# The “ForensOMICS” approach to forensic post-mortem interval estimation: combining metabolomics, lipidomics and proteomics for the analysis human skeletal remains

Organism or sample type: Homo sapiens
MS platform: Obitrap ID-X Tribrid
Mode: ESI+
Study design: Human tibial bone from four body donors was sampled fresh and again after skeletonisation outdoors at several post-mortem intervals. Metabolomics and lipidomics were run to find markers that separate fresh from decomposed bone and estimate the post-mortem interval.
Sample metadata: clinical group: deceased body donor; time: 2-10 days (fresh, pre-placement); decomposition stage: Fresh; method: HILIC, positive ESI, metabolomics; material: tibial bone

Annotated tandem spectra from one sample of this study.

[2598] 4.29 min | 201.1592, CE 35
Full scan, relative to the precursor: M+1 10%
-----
55.0539 -- 9 "C4H7+"
69.0696 -- 11 "C5H9+"
70.0647 -- 100 "C4H8N+"
89.9976 -- 6
95.0850 -- 6 "C7H11+"
161.0473 -- 7
165.1380 -- 13 "C10H17N2+ (2 H2O lost)"
183.1484 -- 20 "C10H19N2O+ (H2O lost)"
192.1801 -- 6
201.1591 -- 52 "precursor"
-----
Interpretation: The ion is C10H21N2O2+. Estimated probability 0.97.

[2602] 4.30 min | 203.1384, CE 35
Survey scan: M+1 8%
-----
55.0538 -- 34 "C4H7+"
60.0441 -- 25 "C2H6NO+"
61.0393 -- 100
71.0852 -- 30 "C5H11+"
85.0392 -- 49 "C3H5N2O+"
89.0341 -- 29 "C2H5N2O2+"
107.0850 -- 25 "C8H11+ (CH8N2O3 lost)"
114.1272 -- 80 "C7H16N+ (C2H3NO3 lost)"
142.1220 -- 75 "C8H16NO+ (CH3NO2 lost)"
203.1382 -- 83 "precursor"
-----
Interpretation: The ion is C9H19N2O3+. Estimated probability 1.00.

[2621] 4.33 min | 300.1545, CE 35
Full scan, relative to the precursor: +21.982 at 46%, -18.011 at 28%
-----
70.0647 -- 37 "C4H8N+"
72.0804 -- 23 "C4H10N+"
89.0592 -- 100 "C4H9O2+"
116.0700 -- 76 "C5H10NO2+"
128.0701 -- 15 "C6H10NO2+"
133.0852 -- 54 "C6H13O3+"
173.0914 -- 53 "C7H13N2O3+"
177.1114 -- 13 "C8H17O4+"
282.1437 -- 36 "C13H20N3O4+ (H2O lost)"
283.1736 -- 30
-----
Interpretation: Ion C13H22N3O5+, likely [M+H]+ of C13H21N3O5; structure open. Estimated probability 0.95.
Ranked candidates for C13H21N3O5 [M+H]+: CC(C)C(NC=O)C(=O)NCC(=O)N1CCCC1C(=O)O (in silico) (0.17) | none of these (0.83)
